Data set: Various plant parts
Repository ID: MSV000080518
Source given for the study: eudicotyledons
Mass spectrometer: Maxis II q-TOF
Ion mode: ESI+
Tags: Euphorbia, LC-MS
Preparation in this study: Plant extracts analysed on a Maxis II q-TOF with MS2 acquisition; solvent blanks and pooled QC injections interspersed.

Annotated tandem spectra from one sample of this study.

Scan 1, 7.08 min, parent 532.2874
295.1682 999 C20H23O2+
313.1780 284 C20H25O3+
296.1723 275
337.1771 231 C22H25O3+
267.1756 210 C19H23O+
355.1900 210 C22H27O4+
277.1581 197 C20H21O+
314.1813 59
249.1635 59 C19H21+
83.0501 56 C5H7O+
268.1760 55
278.1596 54
327.1946 54 C21H27O3+
253.1208 53 C17H17O2+
356.1917 51
415.2116 51 C24H31O6+
211.1096 47 C15H15O+
237.1258 42 C17H17O+
395.2258 41
338.1823 35
221.1313 35
239.1052 33
ID: Ion C29H42NO8+, likely [M+NH4]+ of C29H38O8; structure open.

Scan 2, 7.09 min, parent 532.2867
295.1677 999 C20H23O2+
313.1783 303 C20H25O3+
277.1578 265 C20H21O+
296.1704 221
355.1873 206 C22H27O4+
337.1790 185 C22H25O3+
267.1711 184 C19H23O+
237.1254 63 C17H17O+
314.1813 54
395.2198 53 C25H31O4+
356.1908 52
338.1807 51
253.1208 50 C17H17O2+
83.0490 46 C5H7O+
249.1634 46 C19H21+
327.1932 43 C21H27O3+
207.1143 42 C16H15+
225.1225 40
211.1086 40
239.1058 39
415.2141 39
273.1133 36
ID: Ion C29H42NO8+, likely [M+NH4]+ of C29H38O8; structure open. Class: Prenol lipids.

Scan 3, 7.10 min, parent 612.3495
311.1624 999 C20H23O3+
293.1510 559 C20H21O2+
107.0501 372 C7H7O+
265.1599 357 C19H21O+
329.1733 293 C20H25O4+
149.0944 273 C10H13O+
312.1647 249
161.0949 219 C11H13O+
275.1366 203
283.1664 191 C19H23O2+
207.0995 181 C12H15O3+
577.3118 160 C35H45O7+ loss of H2O + NH3
247.1442 136
477.2641 126 C30H37O5+
294.1557 123
195.1169 117 C15H15+
237.1607 117 C18H21+
189.0898 116 C12H13O2+
227.1057 100 C15H15O2+
251.1371 93
267.1729 89 C19H23O+
223.1125 87 C16H15O+
ID: Ion formula C35H50NO8+; adduct and structure open. Class: Prenol lipids.

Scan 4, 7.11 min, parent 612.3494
311.1624 999 C20H23O3+
293.1526 513 C20H21O2+
265.1570 334 C19H21O+
149.0962 309 C10H13O+
107.0497 295 C7H7O+
161.0950 245 C11H13O+
312.1647 222
329.1714 212 C20H25O4+
577.3140 205 C35H45O7+ loss of H2O + NH3
283.1679 165 C19H23O2+
207.1011 158 C12H15O3+
477.2614 134 C30H37O5+
275.1398 129 C20H19O+
294.1553 121
189.0885 106 C12H13O2+
227.1054 99 C15H15O2+
247.1473 95 C19H19+
201.0901 75 C13H13O2+
251.1423 72 C18H19O+
266.1611 69
578.3199 60
107.0833 60
ID: Ion C35H50NO8+, likely [M+NH4]+ of C35H46O8; structure open. Class: Prenol lipids.

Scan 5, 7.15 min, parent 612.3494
311.1624 999 C20H23O3+
293.1516 573 C20H21O2+
107.0494 354 C7H7O+
265.1566 321 C19H21O+
149.0953 237 C10H13O+
312.1653 236
161.0936 230
329.1721 208 C20H25O4+
283.1667 193 C19H23O2+
207.1011 159 C12H15O3+
577.3120 153 C35H45O7+ loss of H2O + NH3
275.1375 133
189.0896 120 C12H13O2+
294.1566 115
247.1465 115 C19H19+
227.1048 108 C15H15O2+
477.2615 95 C30H37O5+
237.1645 89 C18H21+
251.1407 84 C18H19O+
223.1093 81 C16H15O+
578.3146 80 C34H44NO7+ loss of CH6O
83.0515 75
ID: Ion C35H50NO8+, likely [M+NH4]+ of C35H46O8; structure open. Class: Prenol lipids.

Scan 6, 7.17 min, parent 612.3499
311.1630 999 C20H23O3+
293.1518 584 C20H21O2+
107.0491 366 C7H7O+
265.1570 301 C19H21O+
149.0950 280 C10H13O+
312.1654 234
161.0946 227 C11H13O+
283.1679 221 C19H23O2+
329.1731 193 C20H25O4+
275.1382 174
207.1010 159 C12H15O3+
577.3152 157 C35H45O7+ loss of H2O + NH3
294.1548 139
189.0895 134 C12H13O2+
247.1462 129 C19H19+
477.2618 122 C30H37O5+
227.1053 121 C15H15O2+
251.1409 103 C18H19O+
237.1616 96 C18H21+
195.1163 96 C15H15+
201.0903 71 C13H13O2+
107.0856 69 C8H11+
ID: Ion C35H50NO8+, likely [M+NH4]+ of C35H46O8; structure open. Class: Prenol lipids.

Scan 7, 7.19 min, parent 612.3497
311.1623 999 C20H23O3+
293.1518 553 C20H21O2+
107.0493 333 C7H7O+
265.1565 317 C19H21O+
149.0949 260 C10H13O+
283.1673 210 C19H23O2+
312.1664 202
161.0957 201 C11H13O+
577.3168 195 C35H45O7+ loss of H2O + NH3
329.1727 188 C20H25O4+
207.1014 141 C12H15O3+
275.1370 136
189.0901 129 C12H13O2+
237.1635 115 C18H21+
477.2619 107 C30H37O5+
247.1464 106 C19H19+
294.1542 105
227.1034 101
195.1151 70 C15H15+
201.0905 70 C13H13O2+
251.1406 69 C18H19O+
266.1590 62
ID: Ion C35H50NO8+, likely [M+NH4]+ of C35H46O8; structure open. Class: Prenol lipids.

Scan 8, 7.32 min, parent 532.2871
295.1671 999 C20H23O2+
313.1773 215 C20H25O3+
296.1707 207
355.1922 194 C22H27O4+
277.1568 181 C20H21O+
337.1798 160 C22H25O3+
267.1716 140 C19H23O+
314.1806 58
237.1258 55 C17H17O+
253.1229 53 C17H17O2+
249.1649 52 C19H21+
239.1043 46 C16H15O2+
415.2133 43
159.0800 42 C11H11O+
377.2135 42 C18H33O8+
268.1754 41
356.1932 41
239.1762 40 C18H23+
253.0732 37
278.1602 37
395.2198 36
225.1281 35
ID: Ion C29H42NO8+, likely [M+NH4]+ of C29H38O8; structure open. Class: Prenol lipids.

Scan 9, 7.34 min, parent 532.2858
295.1684 999 C20H23O2+
313.1796 258 C20H25O3+
267.1735 213 C19H23O+
277.1573 211 C20H21O+
355.1898 209 C22H27O4+
337.1783 184 C22H25O3+
296.1700 182
253.1192 73 C17H17O2+
225.1279 63 C16H17O+
237.1307 60 C10H21O6+
338.1799 58
356.1916 55
159.0829 47
314.1810 46
249.1609 43 C19H21+
211.1117 39
395.2193 38
239.1057 35
239.1433 35
278.1622 34
532.2935 34 precursor
83.0500 33
ID: Ion C29H42NO8+, likely [M+NH4]+ of C29H38O8; structure open. Class: Prenol lipids.

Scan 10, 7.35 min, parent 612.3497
311.1631 999 C20H23O3+
293.1534 540 C20H21O2+
149.0950 457 C10H13O+
265.1568 331 C19H21O+
107.0495 263 C7H7O+
329.1732 246 C20H25O4+
577.3196 227 C35H45O7+ loss of H2O + NH3
312.1666 206
283.1696 200 C19H23O2+
161.0965 189 C11H13O+
275.1388 151
477.2630 138 C30H37O5+
294.1556 127
189.0888 127 C12H13O2+
207.1011 108 C12H15O3+
227.1073 99 C15H15O2+
247.1469 96 C19H19+
578.3168 95 C34H44NO7+ loss of CH6O
237.1605 87 C18H21+
145.1010 86 C11H13+
195.1152 81 C15H15+
251.1061 80 C17H15O2+
ID: Ion C35H50NO8+, likely [M+NH4]+ of C35H46O8; structure open. Class: Prenol lipids.

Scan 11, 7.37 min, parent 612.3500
311.1631 999 C20H23O3+
293.1532 527 C20H21O2+
149.0961 385 C10H13O+
107.0498 339 C7H7O+
265.1578 282 C19H21O+
283.1678 211 C19H23O2+
329.1743 211 C20H25O4+
577.3157 209 C35H45O7+ loss of H2O + NH3
312.1655 200
161.0964 191 C11H13O+
477.2636 149 C30H37O5+
207.1013 142 C12H15O3+
294.1555 139
275.1396 135 C20H19O+
247.1478 127 C19H19+
189.0895 122 C12H13O2+
227.1059 95 C15H15O2+
237.1637 87 C18H21+
201.0900 78 C13H13O2+
578.3181 71
195.1162 71 C15H15+
83.0513 71
ID: Ion C35H50NO8+, likely [M+NH4]+ of C35H46O8; structure open.

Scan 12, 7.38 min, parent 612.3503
311.1632 999 C20H23O3+
293.1527 568 C20H21O2+
149.0958 398 C10H13O+
107.0495 386 C7H7O+
265.1571 324 C19H21O+
283.1673 230 C19H23O2+
312.1662 218
161.0954 213 C11H13O+
329.1747 210 C20H25O4+
577.3151 208 C35H45O7+ loss of H2O + NH3
275.1380 162
207.1014 158 C12H15O3+
477.2623 142 C30H37O5+
227.1059 131 C15H15O2+
189.0903 129 C12H13O2+
247.1469 113 C19H19+
294.1564 105
237.1623 92 C18H21+
223.1104 84 C16H15O+
578.3173 83
83.0505 80 C5H7O+
251.1407 75 C18H19O+
ID: Ion C35H50NO8+, likely [M+NH4]+ of C35H46O8; structure open. Class: Prenol lipids.

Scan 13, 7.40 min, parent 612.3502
311.1636 999 C20H23O3+
293.1527 583 C20H21O2+
107.0495 375 C7H7O+
149.0957 351 C10H13O+
265.1573 336 C19H21O+
161.0952 232 C11H13O+
329.1736 225 C20H25O4+
312.1665 222
283.1680 221 C19H23O2+
577.3170 188 C35H45O7+ loss of H2O + NH3
207.1012 182 C12H15O3+
275.1383 149
189.0900 133 C12H13O2+
227.1053 133 C15H15O2+
247.1466 128 C19H19+
294.1554 128
477.2625 127 C30H37O5+
237.1618 98 C18H21+
251.1414 85 C18H19O+
223.1110 80 C16H15O+
195.1159 78 C15H15+
578.3188 75
ID: Ion C35H50NO8+, likely [M+NH4]+ of C35H46O8; structure open. Class: Prenol lipids.

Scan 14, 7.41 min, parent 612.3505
311.1638 999 C20H23O3+
293.1528 568 C20H21O2+
107.0497 358 C7H7O+
265.1573 323 C19H21O+
149.0959 310 C10H13O+
329.1737 229 C20H25O4+
312.1670 227
283.1681 226 C19H23O2+
161.0954 221 C11H13O+
577.3162 213 C35H45O7+ loss of H2O + NH3
275.1385 159
207.1013 156 C12H15O3+
294.1560 130
477.2635 130 C30H37O5+
227.1060 125 C15H15O2+
189.0903 120 C12H13O2+
247.1476 114 C19H19+
237.1622 103 C18H21+
578.3195 85
195.1154 81 C15H15+
251.1410 79 C18H19O+
223.1108 76 C16H15O+
ID: Ion C35H50NO8+, likely [M+NH4]+ of C35H46O8; structure open.

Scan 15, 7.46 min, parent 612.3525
311.1648 999 C20H23O3+
293.1537 494 C20H21O2+
265.1582 263 C19H21O+
107.0502 241 C7H7O+
149.0960 241 C10H13O+
577.3176 220 C35H45O7+ loss of H2O + NH3
329.1750 205 C20H25O4+
312.1670 197
283.1685 194 C19H23O2+
161.0961 178 C11H13O+
275.1396 137 C20H19O+
207.1017 135 C12H15O3+
477.2644 127 C30H37O5+
294.1565 114
189.0906 105 C12H13O2+
247.1473 99 C19H19+
227.1060 98 C15H15O2+
578.3197 88
237.1630 82 C18H21+
251.1417 68 C18H19O+
201.0906 65 C13H13O2+
195.1163 64 C15H15+
ID: Ion C35H50NO8+, likely [M+NH4]+ of C35H46O8; structure open. Class: Prenol lipids.

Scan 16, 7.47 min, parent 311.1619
311.1627 999 precursor
293.1528 418 C20H21O2+ loss of H2O
265.1577 323 C19H21O+ loss of CH2O2
283.1704 200 C19H23O2+ loss of CO
195.1157 138 C15H15+
247.1477 124 C19H19+ loss of CH2O2 + H2O
181.0882 120
189.0911 116 C12H13O2+
223.1113 109 C16H15O+ loss of C4H8O2
275.1430 106 C20H19O+ loss of 2 H2O
294.1586 104
161.0926 102
237.1590 101
251.1039 95 C17H15O2+ loss of C3H8O
143.0877 92
123.0433 87 C7H7O2+
269.1179 87 C17H17O3+ loss of C3H6
175.0731 85 C11H11O2+
227.1081 84 C15H15O2+ loss of C5H8O
266.1643 83
211.1112 82 C15H15O+
171.0806 76 C12H11O+
ID: Ion formula C20H23O3+; adduct and structure open.

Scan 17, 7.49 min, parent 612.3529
311.1650 999 C20H23O3+
293.1539 525 C20H21O2+
265.1582 251 C19H21O+
149.0961 239 C10H13O+
107.0502 235 C7H7O+
577.3182 231 C35H45O7+ loss of H2O + NH3
329.1749 200 C20H25O4+
312.1678 199
283.1692 184 C19H23O2+
161.0959 170 C11H13O+
477.2639 133 C30H37O5+
207.1017 125 C12H15O3+
275.1403 121 C20H19O+
294.1567 115
227.1058 103 C15H15O2+
247.1476 97 C19H19+
189.0905 96 C12H13O2+
578.3202 88
237.1632 71 C18H21+
201.0904 64 C13H13O2+
223.1113 62 C16H15O+
251.1420 62 C18H19O+
ID: Ion C35H50NO8+, likely [M+NH4]+ of C35H46O8; structure open.

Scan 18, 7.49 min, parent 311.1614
311.1637 999 precursor
293.1535 410 C20H21O2+ loss of H2O
265.1583 313 C19H21O+ loss of CH2O2
283.1700 263 C19H23O2+ loss of CO
189.0905 148 C12H13O2+
237.1608 148 C18H21+ loss of C2H2O3
195.1154 138 C15H15+
247.1491 136 C19H19+ loss of CH2O2 + H2O
275.1408 118 C20H19O+ loss of 2 H2O
181.0858 108 C10H13O3+
143.0856 107 C11H11+
123.0434 106 C7H7O2+
159.0795 106 C11H11O+
107.0858 105 C8H11+
211.1080 104
133.0997 98 C10H13+
225.1276 93 C16H17O+ loss of C4H6O2
251.1462 91
189.1265 90 C13H17O+
217.0949 89
187.1100 86 C13H15O+
251.1035 83 C17H15O2+ loss of C3H8O
ID: Ion formula C20H23O3+; adduct and structure open.

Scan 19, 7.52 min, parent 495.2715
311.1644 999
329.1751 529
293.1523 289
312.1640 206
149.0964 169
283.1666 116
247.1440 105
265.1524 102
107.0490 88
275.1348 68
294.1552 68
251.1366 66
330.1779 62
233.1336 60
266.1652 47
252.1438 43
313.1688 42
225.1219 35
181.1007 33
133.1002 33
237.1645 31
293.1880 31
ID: No annotation.

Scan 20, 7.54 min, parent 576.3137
459.2373 999 C26H35O7+
399.2156 912 C24H31O5+
297.1831 291 C20H25O2+
460.2396 287
400.2182 248
279.1728 158 C20H23O+
499.2678 136 C29H39O7+ loss of C2H7NO2
357.2030 107 C22H29O4+
237.1619 93 C18H21+
255.1729 90 C18H23O+
293.1523 86 C20H21O2+
149.0950 86 C10H13O+
339.1924 79 C22H27O3+
311.1625 75 C20H23O3+
197.1312 66 C15H17+
107.0498 65 C7H7O+
298.1873 57
195.1154 51 C15H15+
83.0508 50 C5H7O+
161.0952 46 C11H13O+
461.2427 43
500.2700 42
ID: Ion C31H46NO9+, likely [M+NH4]+ of C31H42O9; structure open.

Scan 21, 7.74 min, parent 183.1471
156.1375 999 C9H18NO+ loss of HCN
183.1484 491 precursor
72.0840 425
157.1390 91
109.1018 56 C8H13+ loss of C2H6N2O
126.0595 37
130.9604 34
120.1404 33
165.0913 32
131.9724 29
125.0327 28
153.1280 27
141.9531 26
159.9622 25
155.8805 21
139.8672 20
ID: Ion C10H19N2O+, likely [M+H]+ of C10H18N2O; structure open.
Structure candidates, most likely first: N-(1-cyano-2-methylpropyl)-3-methylbutanamide, CC(C)CC(=O)NC(C#N)C(C)C as [M+H]+ (0.08); Valrocemide, CCCC(CCC)C(=O)NCC(N)=O as [M+H-H2O]+ (0.04); N-(1-cyano-2-methylpropyl)-2,2-dimethylpropanamide, CC(C)C(C#N)NC(=O)C(C)(C)C as [M+H]+ (0.04); none of these (0.84)

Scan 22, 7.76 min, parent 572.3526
295.1678 999 C20H23O2+
267.1729 520 C19H23O+
313.1779 475 C20H25O3+
296.1713 216
277.1577 210 C20H21O+
355.1887 127 C22H27O4+
314.1826 123
225.1245 122 C16H17O+
227.1058 113 C15H15O2+
123.0800 103 C8H11O+
165.1266 102 C11H17O+
268.1766 100
253.1210 83 C17H17O2+
239.1765 78 C18H23+
249.1610 75 C19H21+
211.1084 73
237.1259 68 C17H17O+
337.1776 65 C22H25O3+
239.1031 61
171.1147 59 C13H15+
278.1624 58
175.0747 54 C11H11O2+
ID: Ion C33H50NO7+, likely [M+NH4]+ of C33H46O7; structure open. Class: Prenol lipids.

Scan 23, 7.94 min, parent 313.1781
313.1797 999 precursor
295.1678 161 C20H23O2+ loss of H2O
267.1730 80 C19H23O+ loss of CH2O2
225.1259 66 C16H17O+ loss of C4H8O2
123.0801 58 C8H11O+
207.1152 51 C16H15+
253.1207 47 C17H17O2+ loss of C3H8O
217.1213 44 C14H17O2+ loss of C6H8O
277.1573 41 C20H21O+ loss of 2 H2O
285.1842 41 C19H25O2+ loss of CO
171.0799 40 C12H11O+
211.1117 39 C15H15O+
163.1103 39 C11H15O+
191.1052 38 C12H15O2+
296.1716 36
199.1104 33 C14H15O+
123.0437 31 C7H7O2+
197.1317 31 C15H17+
249.1620 30 C19H21+ loss of CH2O2 + H2O
239.1773 27 C18H23+ loss of C2H2O3
173.0943 26 C12H13O+
121.0648 26 C8H9O+
ID: Best ion formula, uncertain: C20H25O3+.

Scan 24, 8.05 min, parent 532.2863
295.1671 999 C20H23O2+
296.1696 249
313.1803 249 C20H25O3+
277.1578 246 C20H21O+
355.1889 197 C22H27O4+
337.1779 182 C22H25O3+
267.1729 145 C19H23O+
237.1267 96 C17H17O+
211.1118 66 C15H15O+
83.0504 57 C5H7O+
338.1844 53
239.1065 53 C16H15O2+
253.1191 51 C17H17O2+
278.1609 49
356.1921 46
415.2145 46
268.1797 46
273.1151 43
161.0559 43
171.0804 43 C12H11O+
225.1275 40
249.1609 39
ID: Ion C29H42NO8+, likely [M+NH4]+ of C29H38O8; structure open. Class: Prenol lipids.

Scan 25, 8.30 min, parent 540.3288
279.1737 999 C20H23O+
297.1834 238 C20H25O2+
280.1765 233
237.1268 194 C17H17O+
269.1895 155 C19H25O+
107.0492 133 C7H7O+
149.0959 114 C10H13O+
251.1770 113 C19H23+
523.3058 81 C32H43O6+ loss of NH3
197.0962 78 C14H13O+
209.1315 74 C16H17+
195.1165 63 C15H15+
298.1867 59
223.1098 39
237.1616 36
238.1284 34
197.1315 31
241.1219 29
270.1914 29
524.3104 29
171.1153 27
253.1938 26
ID: Ion C32H46NO6+, likely [M+NH4]+ of C32H42O6; structure open. Class: Prenol lipids.
